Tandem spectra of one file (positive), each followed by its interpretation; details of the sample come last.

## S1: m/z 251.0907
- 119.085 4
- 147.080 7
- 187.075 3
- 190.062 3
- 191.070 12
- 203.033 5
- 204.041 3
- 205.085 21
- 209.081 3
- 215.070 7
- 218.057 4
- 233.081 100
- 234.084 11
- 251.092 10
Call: Ion formula C13H15O5+; adduct and structure open. Likely class: Benzopyrans. RT = 275 s.
Peak assignments: 147.080 C10H11O+; 191.070 C11H11O3+ loss of C2H4O2; 203.033 C11H7O4+ loss of C2H8O; 205.085 C12H13O3+ loss of CH2O2; 215.070 C13H11O3+ loss of 2 H2O; 233.081 C13H13O4+ loss of H2O; 251.092 C13H15O5+ (precursor)

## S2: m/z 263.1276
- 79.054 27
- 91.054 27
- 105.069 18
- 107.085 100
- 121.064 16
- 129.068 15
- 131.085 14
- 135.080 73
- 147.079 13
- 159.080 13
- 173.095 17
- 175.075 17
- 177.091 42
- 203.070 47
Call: Ion C15H19O4+, likely [M+H]+ of C15H18O4; structure open. RT = 282 s.
Peak assignments: 79.054 C6H7+; 91.054 C7H7+; 105.069 C8H9+; 107.085 C8H11+; 121.064 C8H9O+; 131.085 C10H11+; 135.080 C9H11O+; 147.079 C10H11O+; 159.080 C11H11O+; 173.095 C12H13O+ loss of C3H6O3; 175.075 C11H11O2+ loss of C4H8O2; 177.091 C11H13O2+ loss of C4H6O2; 203.070 C12H11O3+ loss of C3H8O

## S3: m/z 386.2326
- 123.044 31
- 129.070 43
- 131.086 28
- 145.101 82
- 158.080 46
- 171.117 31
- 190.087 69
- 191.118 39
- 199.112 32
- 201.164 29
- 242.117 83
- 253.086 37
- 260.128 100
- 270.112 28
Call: Ion C23H32NO4+, likely [M+H]+ of C23H31NO4; structure open. RT = 285 s.
Peak assignments: 123.044 C7H7O2+; 129.070 C10H9+; 131.086 C10H11+; 145.101 C11H13+; 158.080 C7H12NO3+; 171.117 C13H15+; 190.087 C11H12NO2+; 199.112 C14H15O+; 201.164 C15H21+; 242.117 C15H16NO2+; 260.128 C15H18NO3+; 270.112 C16H16NO3+

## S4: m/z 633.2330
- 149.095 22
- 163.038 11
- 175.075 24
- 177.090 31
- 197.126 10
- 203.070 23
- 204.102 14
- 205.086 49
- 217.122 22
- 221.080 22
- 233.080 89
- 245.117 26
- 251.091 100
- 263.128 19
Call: No confident match or formula. RT = 299 s

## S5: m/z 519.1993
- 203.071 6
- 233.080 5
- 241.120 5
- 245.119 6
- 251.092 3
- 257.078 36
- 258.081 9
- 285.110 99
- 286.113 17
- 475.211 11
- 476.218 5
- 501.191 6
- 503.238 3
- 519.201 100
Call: Ion formula C28H32NaO8+; adduct and structure open. Another ion of the same compound would help confirm this. RT = 303 s.
Peak assignments: 203.071 C12H11O3+; 233.080 C13H13O4+; 241.120 C14H18NaO2+; 257.078 C13H14NaO4+; 519.201 C28H32NaO8+ (precursor)

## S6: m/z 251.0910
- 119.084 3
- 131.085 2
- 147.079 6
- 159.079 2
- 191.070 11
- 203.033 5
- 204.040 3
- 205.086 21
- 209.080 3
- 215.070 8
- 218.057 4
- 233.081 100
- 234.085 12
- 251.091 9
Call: Ion formula C13H15O5+; adduct and structure open. Likely class: Benzopyrans. RT = 307 s.
Peak assignments: 147.079 C10H11O+; 191.070 C11H11O3+ loss of C2H4O2; 203.033 C11H7O4+ loss of C2H8O; 205.086 C12H13O3+ loss of CH2O2; 215.070 C13H11O3+ loss of 2 H2O; 233.081 C13H13O4+ loss of H2O; 251.091 C13H15O5+ (precursor)

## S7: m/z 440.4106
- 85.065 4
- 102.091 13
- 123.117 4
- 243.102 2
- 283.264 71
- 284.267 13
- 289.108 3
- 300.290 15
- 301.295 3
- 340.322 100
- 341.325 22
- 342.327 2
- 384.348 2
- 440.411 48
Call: Ion C27H54NO3+, likely [M+H]+ of C27H53NO3; structure open. RT = 312 s.
Candidates for C27H53NO3 [M+H]+, with the chance of each: CCCCCCCCCCCCCCCC(=O)OCCN1C(C)(C)CC(O)CC1(C)C (in silico): 20%; other: 80%
Peak assignments: 102.091 C5H12NO+; 283.264 C18H35O2+; 300.290 C18H38NO2+; 340.322 C21H42NO2+; 440.411 C27H54NO3+ (precursor)

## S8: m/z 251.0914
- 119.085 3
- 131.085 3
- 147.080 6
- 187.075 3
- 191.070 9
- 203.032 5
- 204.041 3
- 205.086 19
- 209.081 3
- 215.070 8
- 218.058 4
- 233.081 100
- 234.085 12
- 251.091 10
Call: Ion formula C13H15O5+; adduct and structure open. Likely class: Benzopyrans. RT = 312 s.
Peak assignments: 147.080 C10H11O+; 191.070 C11H11O3+ loss of C2H4O2; 205.086 C12H13O3+ loss of CH2O2; 215.070 C13H11O3+ loss of 2 H2O; 233.081 C13H13O4+ loss of H2O; 251.091 C13H15O5+ (precursor)

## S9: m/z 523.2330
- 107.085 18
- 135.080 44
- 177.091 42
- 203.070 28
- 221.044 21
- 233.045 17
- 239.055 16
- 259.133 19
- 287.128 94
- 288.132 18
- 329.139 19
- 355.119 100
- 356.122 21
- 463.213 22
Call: Ion C30H35O8+, likely [M+H]+ of C30H34O8; structure open. RT = 313 s.
Candidates for C30H34O8 [M+H]+, with the chance of each: Pafuranone A, CCC=CC=CC1(C)OC(CC(C)c2c(C)oc(=O)c3c2OC(C)(C=CC=CCC)C3=O)=C(C(=O)O)C1=O: 50%; other: 50%
Peak assignments: 107.085 C8H11+; 135.080 C9H11O+; 177.091 C11H13O2+; 203.070 C12H11O3+; 221.044 C11H9O5+; 233.045 C12H9O5+; 239.055 C11H11O6+; 259.133 C16H19O3+; 287.128 C17H19O4+; 329.139 C19H21O5+; 355.119 C20H19O6+

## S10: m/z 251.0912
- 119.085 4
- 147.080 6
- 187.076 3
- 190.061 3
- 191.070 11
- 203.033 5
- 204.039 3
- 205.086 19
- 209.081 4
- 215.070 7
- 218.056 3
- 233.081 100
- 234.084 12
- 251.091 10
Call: Ion formula C13H15O5+; adduct and structure open. Likely class: Benzopyrans. RT = 314 s.
Peak assignments: 147.080 C10H11O+; 191.070 C11H11O3+ loss of C2H4O2; 203.033 C11H7O4+ loss of C2H8O; 205.086 C12H13O3+ loss of CH2O2; 215.070 C13H11O3+ loss of 2 H2O; 233.081 C13H13O4+ loss of H2O; 251.091 C13H15O5+ (precursor)

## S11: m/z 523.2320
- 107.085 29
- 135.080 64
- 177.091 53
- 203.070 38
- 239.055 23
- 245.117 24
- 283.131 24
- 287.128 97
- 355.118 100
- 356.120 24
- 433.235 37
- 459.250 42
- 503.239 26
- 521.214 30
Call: Ion C30H35O8+, likely [M+H]+ of C30H34O8; structure open. RT = 315 s.
Candidates for C30H34O8 [M+H]+, with the chance of each: Pafuranone A, CCC=CC=CC1(C)OC(CC(C)c2c(C)oc(=O)c3c2OC(C)(C=CC=CCC)C3=O)=C(C(=O)O)C1=O: 50%; other: 50%
Peak assignments: 107.085 C8H11+; 135.080 C9H11O+; 177.091 C11H13O2+; 203.070 C12H11O3+; 239.055 C11H11O6+; 245.117 C15H17O3+; 283.131 C18H19O3+; 287.128 C17H19O4+; 355.118 C20H19O6+; 433.235 C28H33O4+ loss of C2H2O4

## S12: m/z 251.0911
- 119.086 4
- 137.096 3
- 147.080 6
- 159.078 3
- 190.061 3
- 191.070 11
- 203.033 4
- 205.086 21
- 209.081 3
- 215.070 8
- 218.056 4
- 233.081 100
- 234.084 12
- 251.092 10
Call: Ion formula C13H15O5+; adduct and structure open. Likely class: Benzopyrans. RT = 344 s.
Peak assignments: 147.080 C10H11O+; 191.070 C11H11O3+ loss of C2H4O2; 203.033 C11H7O4+ loss of C2H8O; 205.086 C12H13O3+ loss of CH2O2; 215.070 C13H11O3+ loss of 2 H2O; 233.081 C13H13O4+ loss of H2O; 251.092 C13H15O5+ (precursor)

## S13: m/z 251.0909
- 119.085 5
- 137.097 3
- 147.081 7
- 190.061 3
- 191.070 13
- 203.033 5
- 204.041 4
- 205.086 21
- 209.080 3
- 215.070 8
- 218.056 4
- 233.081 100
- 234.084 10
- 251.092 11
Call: Best structure, with high confidence: Citrinin, CC1=C2C(=COC(C)C2C)C(=O)C(C(=O)O)=C1O (C13H14O5, [M+H]+). Likely class: Benzopyrans. RT = 347 s.
Candidates for C13H14O5 [M+H]+, with the chance of each: Citrinin, CC1=C2C(=COC(C)C2C)C(=O)C(C(=O)O)=C1O: 99%; other: 1%
Peak assignments: 119.085 C9H11+; 147.081 C10H11O+; 191.070 C11H11O3+ loss of C2H4O2; 203.033 C11H7O4+ loss of C2H8O; 205.086 C12H13O3+ loss of CH2O2; 215.070 C13H11O3+ loss of 2 H2O; 233.081 C13H13O4+ loss of H2O; 251.092 C13H15O5+ (precursor)

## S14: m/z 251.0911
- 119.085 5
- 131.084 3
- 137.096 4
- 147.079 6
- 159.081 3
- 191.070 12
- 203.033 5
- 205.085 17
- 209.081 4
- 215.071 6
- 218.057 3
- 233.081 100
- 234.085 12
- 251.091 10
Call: Ion formula C13H15O5+; adduct and structure open. Likely class: Benzopyrans. RT = 349 s.
Peak assignments: 119.085 C9H11+; 191.070 C11H11O3+ loss of C2H4O2; 203.033 C11H7O4+ loss of C2H8O; 205.085 C12H13O3+ loss of CH2O2; 215.071 C13H11O3+ loss of 2 H2O; 233.081 C13H13O4+ loss of H2O; 251.091 C13H15O5+ (precursor)

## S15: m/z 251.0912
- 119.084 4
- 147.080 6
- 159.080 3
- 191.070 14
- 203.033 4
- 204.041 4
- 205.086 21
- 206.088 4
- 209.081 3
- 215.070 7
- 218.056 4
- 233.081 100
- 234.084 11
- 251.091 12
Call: Ion formula C13H15O5+; adduct and structure open. Likely class: Benzopyrans. RT = 351 s.
Peak assignments: 147.080 C10H11O+; 191.070 C11H11O3+ loss of C2H4O2; 203.033 C11H7O4+ loss of C2H8O; 205.086 C12H13O3+ loss of CH2O2; 215.070 C13H11O3+ loss of 2 H2O; 233.081 C13H13O4+ loss of H2O; 251.091 C13H15O5+ (precursor)

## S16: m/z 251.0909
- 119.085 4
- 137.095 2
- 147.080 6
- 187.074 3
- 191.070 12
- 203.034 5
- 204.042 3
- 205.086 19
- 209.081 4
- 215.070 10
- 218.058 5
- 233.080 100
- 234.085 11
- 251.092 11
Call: Ion formula C13H15O5+; adduct and structure open. Likely class: Benzopyrans. RT = 354 s.
Peak assignments: 147.080 C10H11O+; 191.070 C11H11O3+ loss of C2H4O2; 203.034 C11H7O4+ loss of C2H8O; 205.086 C12H13O3+ loss of CH2O2; 209.081 C11H13O4+ loss of C2H2O; 215.070 C13H11O3+ loss of 2 H2O; 233.080 C13H13O4+ loss of H2O; 251.092 C13H15O5+ (precursor)

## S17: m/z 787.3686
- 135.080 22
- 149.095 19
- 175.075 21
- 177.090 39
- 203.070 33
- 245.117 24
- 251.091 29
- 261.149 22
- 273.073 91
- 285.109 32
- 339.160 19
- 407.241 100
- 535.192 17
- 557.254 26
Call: No confident match or formula. RT = 356 s

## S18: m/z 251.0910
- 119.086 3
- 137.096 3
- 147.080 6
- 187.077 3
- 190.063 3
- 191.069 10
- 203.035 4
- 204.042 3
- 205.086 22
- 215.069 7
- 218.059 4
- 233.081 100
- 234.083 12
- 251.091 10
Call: Ion formula C13H15O5+; adduct and structure open. Likely class: Benzopyrans. RT = 385 s.
Peak assignments: 147.080 C10H11O+; 191.069 C11H11O3+ loss of C2H4O2; 205.086 C12H13O3+ loss of CH2O2; 215.069 C13H11O3+ loss of 2 H2O; 233.081 C13H13O4+ loss of H2O; 251.091 C13H15O5+ (precursor)

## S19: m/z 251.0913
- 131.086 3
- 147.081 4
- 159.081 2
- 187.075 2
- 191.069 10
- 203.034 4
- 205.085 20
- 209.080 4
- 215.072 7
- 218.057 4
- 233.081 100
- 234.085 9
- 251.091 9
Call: Ion formula C13H15O5+; adduct and structure open. Likely class: Benzopyrans. RT = 386 s.
Peak assignments: 191.069 C11H11O3+ loss of C2H4O2; 205.085 C12H13O3+ loss of CH2O2; 233.081 C13H13O4+ loss of H2O; 251.091 C13H15O5+ (precursor)

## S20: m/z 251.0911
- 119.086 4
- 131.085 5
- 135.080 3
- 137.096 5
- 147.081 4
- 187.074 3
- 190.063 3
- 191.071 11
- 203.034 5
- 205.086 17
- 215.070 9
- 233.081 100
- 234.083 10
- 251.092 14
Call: Ion formula C13H15O5+; adduct and structure open. RT = 388 s.
Peak assignments: 131.085 C10H11+; 137.096 C9H13O+; 203.034 C11H7O4+ loss of C2H8O; 205.086 C12H13O3+ loss of CH2O2; 215.070 C13H11O3+ loss of 2 H2O; 233.081 C13H13O4+ loss of H2O; 251.092 C13H15O5+ (precursor)

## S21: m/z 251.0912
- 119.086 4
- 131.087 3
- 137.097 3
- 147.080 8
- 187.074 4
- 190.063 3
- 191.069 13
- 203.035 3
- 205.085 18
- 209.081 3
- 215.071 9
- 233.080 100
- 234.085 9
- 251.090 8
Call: Ion formula C13H15O5+; adduct and structure open. Likely class: Benzopyrans. RT = 390 s.
Peak assignments: 119.086 C9H11+; 147.080 C10H11O+; 191.069 C11H11O3+ loss of C2H4O2; 205.085 C12H13O3+ loss of CH2O2; 215.071 C13H11O3+ loss of 2 H2O; 233.080 C13H13O4+ loss of H2O; 251.090 C13H15O5+ (precursor)

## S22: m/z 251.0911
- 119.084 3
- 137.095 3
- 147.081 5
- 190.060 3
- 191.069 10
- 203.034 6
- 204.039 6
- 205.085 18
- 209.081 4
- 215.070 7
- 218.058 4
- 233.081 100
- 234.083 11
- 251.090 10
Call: Ion formula C13H15O5+; adduct and structure open. Likely class: Benzopyrans. RT = 392 s.
Peak assignments: 191.069 C11H11O3+ loss of C2H4O2; 203.034 C11H7O4+ loss of C2H8O; 205.085 C12H13O3+ loss of CH2O2; 215.070 C13H11O3+ loss of 2 H2O; 233.081 C13H13O4+ loss of H2O; 251.090 C13H15O5+ (precursor)

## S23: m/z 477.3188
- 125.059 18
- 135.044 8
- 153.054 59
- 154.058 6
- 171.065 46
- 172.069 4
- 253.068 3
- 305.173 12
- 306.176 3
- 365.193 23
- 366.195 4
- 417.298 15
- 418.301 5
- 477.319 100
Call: Ion C26H46NaO6+, likely [M+Na]+ of C26H46O6; structure open. RT = 403 s.
Candidates for C26H46O6 [M+Na]+, with the chance of each: CCCCC(CC)COC(=O)C1CCC(OC(C)=O)CC1C(=O)OCC(CC)CCCC (in silico): 6%; CCCCC(CC)COC(=O)C1CC(OC(C)=O)CC(C(=O)OCC(CC)CCCC)C1 (in silico): 4%; other: 90%
Peak assignments: 125.059 C7H9O2+; 135.044 C8H7O2+; 153.054 C8H9O3+; 171.065 C8H11O4+; 253.068 C10H14NaO6+; 305.173 C16H26NaO4+; 365.193 C18H30NaO6+; 477.319 C26H46NaO6+ (precursor)

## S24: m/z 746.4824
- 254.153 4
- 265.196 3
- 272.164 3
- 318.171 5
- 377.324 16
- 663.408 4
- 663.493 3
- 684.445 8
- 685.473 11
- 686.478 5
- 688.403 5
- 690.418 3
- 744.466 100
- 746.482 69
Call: Not annotated. RT = 405 s

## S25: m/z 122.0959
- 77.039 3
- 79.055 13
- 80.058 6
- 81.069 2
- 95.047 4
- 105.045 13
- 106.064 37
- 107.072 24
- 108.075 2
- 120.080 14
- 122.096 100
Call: Ion C8H12N+, likely [M+H]+ of C8H11N; structure open. Likely class: Pyridines and derivatives. RT = 441 s.
Candidates for C8H11N [M+H]+, with the chance of each: 2,4,6-Trimethylpyridine, Cc1cc(C)nc(C)c1: 38%; 2,3,6-trimethylpyridine, Cc1ccc(C)c(C)n1: 4%; other: 58%
Peak assignments: 77.039 C6H5+ loss of C2H7N; 81.069 C6H9+ loss of C2H3N; 106.064 C7H8N+ loss of CH4; 107.072 C7H9N+•; 122.096 C8H12N+ (precursor)

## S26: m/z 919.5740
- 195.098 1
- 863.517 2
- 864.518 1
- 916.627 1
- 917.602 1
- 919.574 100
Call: Not annotated. RT = 446 s

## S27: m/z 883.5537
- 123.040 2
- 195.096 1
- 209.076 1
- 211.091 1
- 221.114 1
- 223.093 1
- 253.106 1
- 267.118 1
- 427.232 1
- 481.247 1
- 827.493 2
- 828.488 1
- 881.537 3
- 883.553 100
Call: Unassigned. RT = 446 s

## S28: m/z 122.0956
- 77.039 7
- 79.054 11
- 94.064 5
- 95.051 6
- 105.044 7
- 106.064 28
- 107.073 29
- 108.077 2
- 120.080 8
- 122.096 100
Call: Ion C8H12N+, likely [M+H]+ of C8H11N; structure open. RT = 451 s.
Candidates for C8H11N [M+H]+, with the chance of each: 2,4,6-Trimethylpyridine, Cc1cc(C)nc(C)c1: 21%; 3,5-Xylidine, Cc1cc(C)cc(N)c1: 4%; 2,3-Xylidine, Cc1cccc(N)c1C: 3%; 2,4-Dimethylaniline, Cc1ccc(N)c(C)c1: 3%; other: 69%
Peak assignments: 77.039 C6H5+ loss of C2H7N; 79.054 C6H7+ loss of C2H5N; 106.064 C7H8N+ loss of CH4; 107.073 C7H9N+•; 122.096 C8H12N+ (precursor)

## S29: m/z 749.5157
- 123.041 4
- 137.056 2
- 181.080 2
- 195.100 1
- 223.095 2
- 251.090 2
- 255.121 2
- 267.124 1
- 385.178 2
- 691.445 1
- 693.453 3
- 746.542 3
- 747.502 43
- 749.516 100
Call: Not annotated. RT = 456 s

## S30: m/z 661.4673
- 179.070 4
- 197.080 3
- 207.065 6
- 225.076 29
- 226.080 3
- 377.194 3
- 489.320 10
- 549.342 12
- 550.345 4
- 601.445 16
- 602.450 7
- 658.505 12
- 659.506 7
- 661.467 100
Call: No annotation. RT = 467 s

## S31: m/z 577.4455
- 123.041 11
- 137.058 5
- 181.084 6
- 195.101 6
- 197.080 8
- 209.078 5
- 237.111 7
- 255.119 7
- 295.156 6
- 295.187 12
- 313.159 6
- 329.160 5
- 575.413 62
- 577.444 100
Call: Not annotated. RT = 467 s

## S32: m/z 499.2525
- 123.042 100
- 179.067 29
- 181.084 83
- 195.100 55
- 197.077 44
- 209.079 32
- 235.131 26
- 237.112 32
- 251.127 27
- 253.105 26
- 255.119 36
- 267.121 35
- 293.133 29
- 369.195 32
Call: Unknown. RT = 467 s

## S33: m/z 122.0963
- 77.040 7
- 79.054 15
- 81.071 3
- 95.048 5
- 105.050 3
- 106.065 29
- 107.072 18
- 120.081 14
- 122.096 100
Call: Ion formula C8H12N+; adduct and structure open. RT = 486 s.
Peak assignments: 79.054 C6H7+ loss of C2H5N; 106.065 C7H8N+ loss of CH4; 107.072 C7H9N+•; 122.096 C8H12N+ (precursor)

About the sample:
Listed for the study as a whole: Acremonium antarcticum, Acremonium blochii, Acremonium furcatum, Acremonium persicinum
Instrument: impact HD
Preparation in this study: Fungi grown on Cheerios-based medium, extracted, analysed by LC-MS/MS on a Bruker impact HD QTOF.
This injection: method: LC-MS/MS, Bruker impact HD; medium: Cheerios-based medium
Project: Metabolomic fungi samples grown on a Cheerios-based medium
Tags: Metabolomic, fungi, Microbes, Cheerios
